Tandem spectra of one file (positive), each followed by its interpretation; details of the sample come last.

spec = Spectrum(title="S1", precMz=388.2439, z="1+", ms2={84.0445: (10, "C4H6NO+"), 86.0965: (100, "C5H12N+"), 102.0549: (9, "C4H8NO2+"), 129.0658: (16, "C5H9N2O2+"), 146.1175: (75, "C7H16NO2+"), 170.1175: (6, "C9H16NO2+"), 197.1285: (32, "C10H17N2O2+"), 215.1391: (59, "C10H19N2O3+"), 225.1232: (7, "C11H17N2O3+"), 243.1333: (9, "C11H19N2O4+")})
-> Ion C18H34N3O6+, likely [M+H]+ of C18H33N3O6; structure open. Confidence 0.95. Elutes at 3.2 min.

spec = Spectrum(title="S2", precMz=301.1762, z="1+", ms2={85.0397: (100, "C3H5N2O+"), 99.0552: (9, "C4H7N2O+"), 121.1011: 7, 139.1117: (15, "C9H15O+"), 163.1117: (7, "C11H15O+"), 185.1172: (19, "C10H17O3+"), 209.1151: 9, 251.1389: (19, "C13H19N2O3+ loss of CH6O2"), 283.1658: (26, "C14H23N2O4+ loss of H2O"), 301.1770: (63, "precursor")})
-> The ion is best explained as C14H25N2O5+. Elutes at 3.3 min.

spec = Spectrum(title="S3", precMz=215.1388, z="1+", ms2={69.0702: (6, "C5H9+"), 74.0603: (15, "C3H8NO+"), 86.0965: (100, "C5H12N+"), 101.0710: (7, "C4H9N2O+"), 142.1226: (18, "C8H16NO+ loss of C2H3NO2"), 145.1009: 5, 157.1012: 5, 173.0962: 5, 187.1443: (19, "C9H19N2O2+ loss of CO"), 197.1322: 6})
-> Ion formula C10H19N2O3+; adduct and structure open. Confidence 1.00. Elutes at 3.3 min.
Chance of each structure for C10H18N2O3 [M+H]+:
- 3-butan-2-yl-6-(1-hydroxyethyl)piperazine-2,5-dione, CCC(C)C1NC(=O)C(C(C)O)NC1=O (in silico) (12%)
- CC(C)CC1NC(=O)C(C(C)O)NC1=O (4%)
- none of these (84%)

spec = Spectrum(title="S4", precMz=330.2390, z="1+", ms2={86.0965: (100, "C5H12N+"), 141.1021: 3, 144.0807: (32, "C10H10N+"), 146.1175: (48, "C7H16NO2+"), 156.0805: 3, 157.1336: (55, "C8H17N2O+"), 171.0916: (5, "C11H11N2+"), 182.0600: 3, 185.1283: (21, "C9H17N2O2+"), 217.1545: (9, "C10H21N2O3+")})
-> Ion C16H32N3O4+, likely [M+H]+ of C16H31N3O4; structure open. Confidence 0.97. Elutes at 3.3 min.

spec = Spectrum(title="S5", precMz=415.2916, z="1+", ms2={70.0654: (17, "C4H8N+"), 72.0810: (21, "C4H10N+"), 86.0965: (100, "C5H12N+"), 132.1019: (7, "C6H14NO2+"), 143.1175: (18, "C7H15N2O+"), 170.0598: (9, "C11H8NO+"), 171.1129: (16, "C8H15N2O2+"), 199.1805: (10, "C11H23N2O+"), 229.1546: (9, "C11H21N2O3+"), 245.1860: (12, "C12H25N2O3+")})
-> Ion C20H39N4O5+, likely [M+H]+ of C20H38N4O5; structure open. Confidence 0.95. Elutes at 3.3 min.

spec = Spectrum(title="S6", precMz=486.3290, z="1+", ms2={70.0654: (8, "C4H8N+"), 86.0965: (100, "C5H12N+"), 131.1179: (25, "C6H15N2O+"), 159.0917: (22, "C10H11N2+"), 208.0968: (5, "C11H14NO3+"), 214.1546: (7, "C10H20N3O2+"), 225.1236: (10, "C11H17N2O3+"), 242.1499: (38, "C11H20N3O3+"), 245.1860: (7, "C12H25N2O3+"), 355.2336: (7, "C17H31N4O4+")})
-> Ion C23H44N5O6+, likely [M+H]+ of C23H43N5O6; structure open. Confidence 0.96. Elutes at 3.3 min.

spec = Spectrum(title="S7", precMz=360.2498, z="1+", ms2={74.0603: (14, "C3H8NO+"), 86.0965: (96, "C5H12N+"), 101.0710: (14, "C4H9N2O+"), 142.1226: (16, "C8H16NO+"), 143.1178: (6, "C7H15N2O+"), 146.1175: (52, "C7H16NO2+"), 169.1336: (4, "C9H17N2O+"), 187.1441: (100, "C9H19N2O2+"), 215.1391: (32, "C10H19N2O3+"), 247.1653: (19, "C11H23N2O4+")})
-> Ion C17H34N3O5+, likely [M+H]+ of C17H33N3O5; structure open. Confidence 1.00. Elutes at 3.3 min.

spec = Spectrum(title="S8", precMz=356.2547, z="1+", ms2={70.0654: (100, "C4H8N+"), 86.0965: (28, "C5H12N+"), 98.0601: (4, "C5H8NO+"), 146.1175: (10, "C7H16NO2+"), 183.1491: (15, "C10H19N2O+"), 211.1440: (12, "C11H19N2O2+"), 243.1704: (94, "C12H23N2O3+"), 306.1529: 4, 338.1780: 5, 356.2541: (9, "precursor")})
-> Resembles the [M+H]+ spectrum of diprotin A (CCC(C)C(N)C(=O)N1CCCC1C(=O)NC(C(=O)O)C(C)CC, m/z 342.2387); the precursor differs by +CH2. Ion C18H34N3O4+, neutral C18H33N3O4. Probably one more CH2 (methylated form or homolog); the site is not known. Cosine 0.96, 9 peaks. Elutes at 3.3 min.

spec = Spectrum(title="S9", precMz=364.2233, z="1+", ms2={69.0702: 3, 86.0965: (81, "C5H12N+"), 120.0808: (59, "C8H10N+"), 136.0618: 4, 157.1336: (28, "C8H17N2O+"), 163.0753: 4, 180.1019: (100, "C10H14NO2+"), 185.1284: (19, "C9H17N2O2+"), 191.1179: 3, 251.1390: (19, "C13H19N2O3+")})
-> Ion C19H30N3O4+, likely [M+H]+ of C19H29N3O4; structure open. Confidence 1.00. Elutes at 3.4 min.
Chance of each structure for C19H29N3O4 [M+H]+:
- COC(=O)C(Cc1ccccc1)NC(=O)C(C)NC(=O)C(N)CC(C)C (in silico) (14%)
- COC(=O)C(Cc1ccccc1)NC(=O)C(CC(C)C)NC(=O)C(C)N (in silico) (4%)
- none of these (82%)

spec = Spectrum(title="S10", precMz=422.2286, z="1+", ms2={84.0445: (11, "C4H6NO+"), 86.0965: (74, "C5H12N+"), 102.0549: (12, "C4H8NO2+"), 120.0808: (87, "C8H10N+"), 129.0658: (16, "C5H9N2O2+"), 170.1176: (7, "C9H16NO2+"), 180.1018: (100, "C10H14NO2+"), 197.1284: (29, "C10H17N2O2+"), 215.1391: (67, "C10H19N2O3+"), 243.1338: (11, "C11H19N2O4+")})
-> Ion C21H32N3O6+, likely [M+H]+ of C21H31N3O6; structure open. Confidence 0.96. Elutes at 3.4 min.

spec = Spectrum(title="S11", precMz=378.2390, z="1+", ms2={72.0811: (100, "C4H10N+"), 120.0807: (73, "C8H10N+"), 132.1019: (9, "C6H14NO2+"), 136.0617: 28, 171.1491: (49, "C9H19N2O+"), 180.1018: (43, "C10H14NO2+"), 199.1440: (14, "C10H19N2O2+"), 219.1492: (19, "C13H19N2O+"), 247.1440: (5, "C14H19N2O2+"), 279.1703: (7, "C15H23N2O3+ loss of C5H9NO")})
-> Ion C20H32N3O4+, likely [M+H]+ of C20H31N3O4; structure open. Confidence 0.98. Elutes at 3.4 min.
Chance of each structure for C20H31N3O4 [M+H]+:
- COC(=O)C(Cc1ccccc1)NC(=O)C(NC(=O)C(N)C(C)C)C(C)C (in silico) (22%)
- none of these (78%)

spec = Spectrum(title="S12", precMz=412.2232, z="1+", ms2={70.0654: (6, "C4H8N+"), 72.0811: (36, "C4H10N+"), 86.0966: 4, 120.0808: (100, "C8H10N+"), 166.0860: (6, "C9H12NO2+"), 198.1851: (7, "C12H24NO+"), 219.1493: (61, "C13H19N2O+"), 247.1442: (13, "C14H19N2O2+"), 265.1559: 3})
-> Ion C23H30N3O4+, likely [M+H]+ of C23H29N3O4; structure open. Confidence 0.99. Elutes at 3.4 min.
Chance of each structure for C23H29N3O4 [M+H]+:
- Val-Phe-Phe, CC(C)C(N)C(=O)NC(Cc1ccccc1)C(=O)NC(Cc1ccccc1)C(=O)O (30%)
- Phe-Val-Phe, CC(C)C(NC(=O)C(N)Cc1ccccc1)C(=O)NC(Cc1ccccc1)C(=O)O (4%)
- none of these (66%)

spec = Spectrum(title="S13", precMz=408.2130, z="1+", ms2={86.0965: (52, "C5H12N+"), 120.0808: (99, "C8H10N+"), 130.0651: (19, "C9H8N+"), 136.0757: (37, "C8H10NO+"), 146.1174: (12, "C7H16NO2+"), 156.1020: (13, "C8H14NO2+"), 176.0707: (43, "C10H10NO2+"), 180.1019: (100, "C10H14NO2+"), 201.1234: (95, "C9H17N2O3+"), 235.1453: 24})
-> Ion C20H30N3O6+, likely [M+H]+ of C20H29N3O6; structure open. Confidence 0.95. Elutes at 3.4 min.

spec = Spectrum(title="S14", precMz=421.2438, z="1+", ms2={83.0605: (8, "C4H7N2+"), 86.0965: (36, "C5H12N+"), 120.0808: (100, "C8H10N+"), 146.1176: (28, "C7H16NO2+"), 165.1023: (23, "C9H13N2O+"), 230.1289: (20, "C13H16N3O+"), 231.1130: (17, "C13H15N2O2+"), 258.1239: (9, "C14H16N3O2+"), 259.1078: (8, "C14H15N2O3+"), 276.1342: (13, "C14H18N3O3+")})
-> Ion C21H33N4O5+, likely [M+H]+ of C21H32N4O5; structure open. Confidence 0.98. Elutes at 3.5 min.
Chance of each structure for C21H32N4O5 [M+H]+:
- COC(=O)C(CC(C)C)NC(=O)C(Cc1ccccc1)NC(=O)C(N)CCC(N)=O (in silico) (12%)
- CCC(C)C(NC(=O)C(Cc1ccccc1)NC(=O)C(N)CCC(N)=O)C(=O)OC (in silico) (5%)
- none of these (83%)

spec = Spectrum(title="S15", precMz=358.2711, z="1+", ms2={72.0811: (39, "C4H10N+"), 86.0965: (100, "C5H12N+"), 146.1175: (22, "C7H16NO2+"), 185.1648: (65, "C10H21N2O+"), 199.1804: 3, 213.1597: (18, "C11H21N2O2+"), 259.2016: 4, 340.2477: 2})
-> Ion C18H36N3O4+, likely [M+H]+ of C18H35N3O4; structure open. Confidence 0.99. Elutes at 3.5 min.

spec = Spectrum(title="S16", precMz=335.1834, z="1+", ms2={69.0702: (12, "C5H9+"), 81.0700: (6, "C6H9+"), 93.0699: (6, "C7H9+"), 95.0855: (7, "C7H11+"), 107.0856: (7, "C8H11+"), 133.1010: 6, 150.0550: 10, 251.1254: (9, "C12H20NaO4+ loss of C5H8O"), 317.1744: 7, 335.1833: (100, "precursor")})
-> Ion formula C17H28NaO5+; adduct and structure open. Another ion of the same compound would help confirm this. Confidence 0.91. Elutes at 3.5 min.

spec = Spectrum(title="S17", precMz=453.3006, z="1+", ms2={93.0699: (20, "C7H9+"), 95.0856: (28, "C7H11+"), 107.0856: (42, "C8H11+"), 109.0649: (17, "C7H9O+"), 109.1013: (17, "C8H13+"), 133.1013: 23, 135.1168: 100, 147.1169: 29, 435.2914: 38, 453.2946: 34})
-> Ion formula C29H41O4+; adduct and structure open. Confidence 0.93. Elutes at 3.5 min.
Chance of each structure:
- CC(C)(O)C=CC(=O)C(O)C1CCC2(C)C3CC=C4C(CC(O)C(O)C4(C)C)C3(C)C(=O)CC12C as [M+H-2H2O]+ (6%)
- CC1=CCC2CC(CC(C)(C)O2)OC(=O)C2C=C(C)C(C)C3OCC(=CC=CC(C)C1C)C23O as [M+H-H2O]+ (5%)
- Shimalactone A, CC=C(C)C(O)C1(C)C2C(C)=CC(C)=CC2(C)C1C(C)=CC1(C)C2OC(=O)C1(C)C(=O)C2C as [M+H]+ (4%)
- none of these (85%)

spec = Spectrum(title="S18", precMz=394.2336, z="1+", ms2={74.0603: (13, "C3H8NO+"), 86.0965: (50, "C5H12N+"), 120.0808: (100, "C8H10N+"), 146.1176: (75, "C7H16NO2+"), 152.0568: 17, 176.1070: (77, "C11H14NO+"), 186.0913: (10, "C12H12NO+"), 221.1286: (73, "C12H17N2O2+"), 247.1654: (21, "C11H23N2O4+"), 249.1235: (26, "C13H17N2O3+")})
-> Ion C20H32N3O5+, likely [M+H]+ of C20H31N3O5; structure open. Likely class: Polypeptides. Confidence 1.00. Elutes at 3.6 min.
Chance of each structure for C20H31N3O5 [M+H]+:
- COC(=O)C(CC(C)C)NC(=O)C(NC(=O)C(N)Cc1ccccc1)C(C)O (in silico) (9%)
- CCC(C)C(NC(=O)C(NC(=O)C(N)Cc1ccccc1)C(C)O)C(=O)OC (in silico) (5%)
- none of these (86%)

spec = Spectrum(title="S19", precMz=357.2430, z="1+", ms2={81.0700: (10, "C6H9+"), 95.0855: (11, "C7H11+"), 99.0805: (17, "C6H11O+"), 107.0856: (15, "C8H11+"), 111.0805: (87, "C7H11O+"), 125.0962: (10, "C8H13O+"), 187.1481: (10, "C14H19+"), 321.2208: (15, "C23H29O+ loss of 2 H2O"), 339.2321: (35, "C23H31O2+ loss of H2O"), 357.2427: (100, "precursor")})
-> Ion formula C23H33O3+; adduct and structure open. Confidence 0.99. Elutes at 3.6 min.

spec = Spectrum(title="S20", precMz=449.2760, z="1+", ms2={70.0655: (10, "C4H8N+"), 72.0811: (7, "C4H10N+"), 86.0965: (100, "C5H12N+"), 120.0808: (45, "C8H10N+"), 143.1178: (16, "C7H15N2O+"), 170.0600: (8, "C11H8NO+"), 171.1129: (11, "C8H15N2O2+"), 205.0973: (9, "C11H13N2O2+"), 233.1651: (14, "C14H21N2O+"), 279.1706: (7, "C15H23N2O3+")})
-> Ion C23H37N4O5+, likely [M+H]+ of C23H36N4O5; structure open. Confidence 0.94. Elutes at 3.6 min.

spec = Spectrum(title="S21", precMz=390.2387, z="1+", ms2={70.0655: (100, "C4H8N+"), 86.0966: (16, "C5H12N+"), 120.0808: (19, "C8H10N+"), 180.1018: (9, "C10H14NO2+"), 183.1492: (12, "C10H19N2O+"), 190.0499: (12, "C10H8NO3+"), 217.1337: (8, "C13H17N2O+"), 243.1704: (30, "C12H23N2O3+"), 277.1546: (34, "C15H21N2O3+"), 390.2367: (8, "precursor")})
-> Ion C21H32N3O4+, likely [M+H]+ of C21H31N3O4; structure open. Confidence 0.94. Elutes at 3.6 min.
Chance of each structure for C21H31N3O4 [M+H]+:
- COC(=O)C(Cc1ccccc1)NC(=O)C1CCCN1C(=O)C(N)CC(C)C (in silico) (20%)
- none of these (80%)

spec = Spectrum(title="S22", precMz=278.1752, z="1+", ms2={119.0729: 4, 120.0808: (14, "C8H10N+"), 130.0651: 4, 214.1590: (9, "C15H20N+ loss of CH2O2 + H2O"), 232.1697: (100, "C15H22NO+ loss of CH2O2"), 278.1754: (12, "precursor")})
-> Ion C16H24NO3+, likely [M+H]+ of C16H23NO3; structure open. Confidence 1.00. Elutes at 3.6 min.
Chance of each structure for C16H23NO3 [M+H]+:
- CCCCCC(=O)CNC(Cc1ccccc1)C(=O)O (in silico) (18%)
- none of these (82%)

spec = Spectrum(title="S23", precMz=326.2329, z="1+", ms2={84.0446: (12, "C4H6NO+"), 109.1012: 2, 126.1278: (5, "C8H16N+"), 154.1227: (100, "C9H16NO+"), 326.2328: (12, "precursor")})
-> Ion formula C18H32NO4+; adduct and structure open. Confidence 1.00. Elutes at 3.7 min.

spec = Spectrum(title="S24", precMz=392.2546, z="1+", ms2={72.0810: (27, "C4H10N+"), 86.0965: (100, "C5H12N+"), 120.0807: (46, "C8H10N+"), 132.1019: (5, "C6H14NO2+"), 180.1018: (48, "C10H14NO2+"), 185.1647: (58, "C10H21N2O+"), 213.1597: (18, "C11H21N2O2+"), 233.1649: (8, "C14H21N2O+"), 261.1596: 3, 279.1703: (7, "C15H23N2O3+")})
-> Ion C21H34N3O4+, likely [M+H]+ of C21H33N3O4; structure open. Likely class: Polypeptides. Confidence 0.99. Elutes at 3.7 min.

spec = Spectrum(title="S25", precMz=422.2647, z="1+", ms2={72.0446: (7, "C3H6NO+"), 86.0966: (75, "C5H12N+"), 95.0855: (5, "C7H11+"), 118.0499: (16, "C4H8NO3+"), 120.0809: (9, "C8H10N+"), 136.0757: (100, "C8H10NO+"), 146.1175: (25, "C7H16NO2+"), 180.0514: 5, 249.1599: (77, "C14H21N2O2+"), 277.1549: (13, "C15H21N2O3+")})
-> Ion C22H36N3O5+, likely [M+H]+ of C22H35N3O5; structure open. Confidence 0.96. Elutes at 3.7 min.

spec = Spectrum(title="S26", precMz=411.2896, z="1+", ms2={81.0701: (36, "C6H9+"), 95.0855: (60, "C7H11+"), 107.0856: (42, "C8H11+"), 109.1012: (75, "C8H13+"), 119.0855: (30, "C9H11+"), 121.1012: 30, 133.1012: 35, 145.1013: 30, 393.2792: (47, "C27H37O2+ loss of H2O"), 411.2889: (100, "precursor")})
-> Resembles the [M+H-H2O]+ spectrum of enoxolone (CC1(C(=O)O)CCC2(C)CCC3(C)C(=CC(=O)C4C5(C)CCC(O)C(C)(C)C5CCC43C)C2C1, m/z 453.3363); the precursor differs by -C3H6. That gives C27H39O3+. The formula is firmer than the structure. Elutes at 3.7 min.

spec = Spectrum(title="S27", precMz=477.3207, z="1+", ms2={95.0833: 6, 123.1142: 10, 141.1247: 7, 247.1694: (11, "C16H23O2+"), 301.1787: 7, 341.2107: 8, 423.2924: 6, 441.3010: (27, "C28H41O4+ loss of 2 H2O"), 459.3113: (60, "C28H43O5+ loss of H2O"), 477.3222: (100, "precursor")})
-> Ion formula C28H45O6+; adduct and structure open. Confidence 0.93. Elutes at 3.7 min.

spec = Spectrum(title="S28", precMz=441.3001, z="1+", ms2={81.0701: (61, "C6H9+"), 95.0856: (100, "C7H11+"), 107.0855: (65, "C8H11+"), 109.1013: (70, "C8H13+"), 121.1012: 59, 123.1170: (57, "C9H15+"), 133.1012: 53, 145.1012: 41, 159.1171: 39, 441.2993: (79, "precursor")})
-> Ion formula C28H41O4+; adduct and structure open. Confidence 0.98. Elutes at 3.7 min.

spec = Spectrum(title="S29", precMz=503.3372, z="1+", ms2={81.0700: (45, "C6H9+"), 93.0700: (44, "C7H9+"), 95.0855: (69, "C7H11+"), 107.0854: (63, "C8H11+"), 109.1012: (52, "C8H13+"), 111.0804: (42, "C7H11O+"), 121.1012: 71, 133.1010: 50, 485.3245: 45, 503.3340: (100, "precursor")})
-> Ion formula C30H47O6+; adduct and structure open. Confidence 0.99. Elutes at 3.8 min.

spec = Spectrum(title="S30", precMz=491.3365, z="1+", ms2={81.0700: (10, "C6H9+"), 95.0855: (10, "C7H11+"), 109.1012: (12, "C8H13+"), 247.1693: (32, "C16H23O2+"), 285.1848: (11, "C19H25O2+"), 301.1794: (11, "C19H25O3+"), 411.2893: (72, "C27H39O3+ loss of C2H8O3"), 455.3155: (34, "C29H43O4+ loss of 2 H2O"), 473.3262: (42, "C29H45O5+ loss of H2O"), 491.3368: (100, "precursor")})
-> Ion formula C29H47O6+; adduct and structure open. Confidence 0.99. Elutes at 3.8 min.

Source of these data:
Source given for the study: environmental samples
Mass spectrometer: Q Exactive
Sample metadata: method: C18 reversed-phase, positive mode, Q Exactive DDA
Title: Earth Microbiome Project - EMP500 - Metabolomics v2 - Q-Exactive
